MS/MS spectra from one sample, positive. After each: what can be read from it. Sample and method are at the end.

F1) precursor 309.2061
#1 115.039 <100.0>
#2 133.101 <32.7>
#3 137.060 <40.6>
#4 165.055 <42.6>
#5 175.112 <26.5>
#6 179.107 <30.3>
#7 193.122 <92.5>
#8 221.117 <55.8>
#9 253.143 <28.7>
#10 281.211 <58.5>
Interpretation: Composition C18H29O4+; not identified further. Estimated probability 1.00. RT 591 s.
Annotated peaks: 115.039 = C5H7O3+ | 133.101 = C10H13+ | 137.060 = C8H9O2+ | 165.055 = C9H9O3+ | 175.112 = C12H15O+ | 179.107 = C11H15O2+ | 193.122 = C12H17O2+ | 221.117 = C13H17O3+ (C5H12O lost) | 281.211 = C17H29O3+ (CO lost)

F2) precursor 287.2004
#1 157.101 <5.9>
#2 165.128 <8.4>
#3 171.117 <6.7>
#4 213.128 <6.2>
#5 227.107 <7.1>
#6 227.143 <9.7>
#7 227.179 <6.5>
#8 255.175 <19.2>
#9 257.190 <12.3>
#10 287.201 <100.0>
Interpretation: Composition C19H27O2+; not identified further. Estimated probability 1.00. RT 589 s.
Annotated peaks: 157.101 = C12H13+ | 165.128 = C11H17O+ | 171.117 = C13H15+ | 213.128 = C15H17O+ (C4H10O lost) | 227.143 = C16H19O+ (C3H8O lost) | 255.175 = C18H23O+ (CH4O lost) | 287.201 = C19H27O2+ precursor

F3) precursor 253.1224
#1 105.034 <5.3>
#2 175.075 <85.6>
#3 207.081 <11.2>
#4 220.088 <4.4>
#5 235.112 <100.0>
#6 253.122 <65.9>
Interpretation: Likely formula C17H16O2 ([M+H]+, ion C17H17O2+). Estimated probability 0.99. RT 586 s.
Annotated peaks: 105.034 = C7H5O+ | 175.075 = C11H11O2+ (C6H6 lost) | 207.081 = C15H11O+ (C2H6O lost) | 235.112 = C17H15O+ (H2O lost) | 253.122 = C17H17O2+ precursor

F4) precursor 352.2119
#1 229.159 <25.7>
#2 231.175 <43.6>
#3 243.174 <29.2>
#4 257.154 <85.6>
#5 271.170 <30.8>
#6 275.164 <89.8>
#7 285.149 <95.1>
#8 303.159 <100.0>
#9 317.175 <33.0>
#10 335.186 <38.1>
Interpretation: Likely formula C19H26O5 ([M+NH4]+, ion C19H30NO5+). Estimated probability 0.99. RT 591 s.
Annotated peaks: 229.159 = C16H21O+ | 231.175 = C16H23O+ | 257.154 = C17H21O2+ (C2H9NO3 lost) | 271.170 = C18H23O2+ (CH7NO3 lost) | 275.164 = C17H23O3+ (C2H7NO2 lost) | 285.149 = C18H21O3+ (CH9NO2 lost) | 303.159 = C18H23O4+ (CH7NO lost) | 317.175 = C19H25O4+ (H2O + NH3 lost) | 335.186 = C19H27O5+ (NH3 lost)

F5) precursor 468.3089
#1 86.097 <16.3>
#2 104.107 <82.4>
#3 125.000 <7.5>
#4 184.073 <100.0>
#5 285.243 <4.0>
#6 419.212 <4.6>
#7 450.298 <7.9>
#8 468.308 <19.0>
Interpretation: Fragments are those of a lysophosphatidylcholine. Mass fits LPC 14:0, C22H46NO7P, as [M+H]+. The spectrum gives chain length, not branching or attachment site. RT 583 s.
Annotated peaks: 86.097 = C5H12N+ | 104.107 = C5H14NO+ | 125.000 = C2H6O4P+ | 184.073 = C5H15NO4P+ | 285.243 = C17H33O3+ | 450.298 = C22H45NO6P+ (H2O lost) | 468.308 = C22H47NO7P+ precursor

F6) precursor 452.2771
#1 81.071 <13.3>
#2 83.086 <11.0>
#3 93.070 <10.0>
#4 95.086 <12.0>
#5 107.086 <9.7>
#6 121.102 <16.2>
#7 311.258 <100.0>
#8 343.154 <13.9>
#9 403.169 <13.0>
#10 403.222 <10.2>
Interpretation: LPE 16:1, C21H42NO7P, [M+H]+; lysophosphatidylethanolamine by its class-specific fragments. Double-bond position and branching are not determined. RT 585 s.
Annotated peaks: 81.071 = C6H9+ | 83.086 = C6H11+ | 93.070 = C7H9+ | 95.086 = C7H11+ | 107.086 = C8H11+ | 121.102 = C9H13+

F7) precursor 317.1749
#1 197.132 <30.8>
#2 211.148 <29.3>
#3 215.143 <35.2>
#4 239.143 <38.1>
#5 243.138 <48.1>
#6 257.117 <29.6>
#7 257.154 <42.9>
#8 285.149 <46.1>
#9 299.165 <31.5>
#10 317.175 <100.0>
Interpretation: Composition C19H25O4+; not identified further. Estimated probability 1.00. RT 592 s.
Annotated peaks: 197.132 = C15H17+ | 215.143 = C15H19O+ | 239.143 = C17H19O+ (C2H6O3 lost) | 243.138 = C16H19O2+ (C3H6O2 lost) | 257.154 = C17H21O2+ (C2H4O2 lost) | 285.149 = C18H21O3+ (CH4O lost) | 299.165 = C19H23O3+ (H2O lost) | 317.175 = C19H25O4+ precursor

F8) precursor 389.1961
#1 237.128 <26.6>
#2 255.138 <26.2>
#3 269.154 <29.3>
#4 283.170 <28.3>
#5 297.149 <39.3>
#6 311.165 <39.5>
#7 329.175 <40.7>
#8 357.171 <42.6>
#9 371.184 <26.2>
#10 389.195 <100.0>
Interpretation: Unassigned. RT 585 s.

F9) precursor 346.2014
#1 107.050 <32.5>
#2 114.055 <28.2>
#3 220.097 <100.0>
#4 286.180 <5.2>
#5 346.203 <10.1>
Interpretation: Composition C20H28NO4+; not identified further. Estimated probability 1.00. RT 582 s.
Annotated peaks: 107.050 = C7H7O+ | 114.055 = C5H8NO2+ | 220.097 = C12H14NO3+ | 346.203 = C20H28NO4+ precursor

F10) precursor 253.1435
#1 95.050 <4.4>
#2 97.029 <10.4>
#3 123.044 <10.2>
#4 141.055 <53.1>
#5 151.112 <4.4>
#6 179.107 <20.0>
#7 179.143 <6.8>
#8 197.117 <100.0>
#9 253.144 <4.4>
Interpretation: Composition C14H21O4+; not identified further. Estimated probability 0.99. RT 594 s.
Annotated peaks: 95.050 = C6H7O+ | 97.029 = C5H5O2+ | 123.044 = C7H7O2+ | 141.055 = C7H9O3+ | 151.112 = C10H15O+ | 179.107 = C11H15O2+ (C3H6O2 lost) | 179.143 = C12H19O+ (C2H2O3 lost) | 197.117 = C11H17O3+ (C3H4O lost) | 253.144 = C14H21O4+ precursor

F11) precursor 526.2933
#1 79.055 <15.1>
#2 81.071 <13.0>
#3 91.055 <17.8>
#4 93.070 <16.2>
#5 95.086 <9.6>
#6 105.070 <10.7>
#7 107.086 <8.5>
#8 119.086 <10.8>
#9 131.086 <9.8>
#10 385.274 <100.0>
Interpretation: lysophosphatidylethanolamine; LPE 22:6; C27H44NO7P; [M+H]+. The chain is known only by its carbons and double bonds. RT 595 s.
Annotated peaks: 79.055 = C6H7+ | 81.071 = C6H9+ | 91.055 = C7H7+ | 93.070 = C7H9+ | 95.086 = C7H11+ | 105.070 = C8H9+ | 107.086 = C8H11+ | 119.086 = C9H11+ | 131.086 = C10H11+

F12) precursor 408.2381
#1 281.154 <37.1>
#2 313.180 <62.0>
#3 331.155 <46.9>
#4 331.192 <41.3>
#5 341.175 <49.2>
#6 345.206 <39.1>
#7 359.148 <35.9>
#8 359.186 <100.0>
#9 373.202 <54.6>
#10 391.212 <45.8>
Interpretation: Likely formula C22H30O6 ([M+NH4]+, ion C22H34NO6+). Estimated probability 0.97. RT 587 s.
Annotated peaks: 281.154 = C19H21O2+ | 313.180 = C20H25O3+ (C2H9NO3 lost) | 331.155 = C19H23O5+ (C3H11NO lost) | 331.192 = C20H27O4+ (C2H7NO2 lost) | 341.175 = C21H25O4+ (CH9NO2 lost) | 359.186 = C21H27O5+ (CH7NO lost) | 373.202 = C22H29O5+ (H2O + NH3 lost) | 391.212 = C22H31O6+ (NH3 lost)

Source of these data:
Source given for the study: environmental samples
Mass spectrometer: Q Exactive
Preparation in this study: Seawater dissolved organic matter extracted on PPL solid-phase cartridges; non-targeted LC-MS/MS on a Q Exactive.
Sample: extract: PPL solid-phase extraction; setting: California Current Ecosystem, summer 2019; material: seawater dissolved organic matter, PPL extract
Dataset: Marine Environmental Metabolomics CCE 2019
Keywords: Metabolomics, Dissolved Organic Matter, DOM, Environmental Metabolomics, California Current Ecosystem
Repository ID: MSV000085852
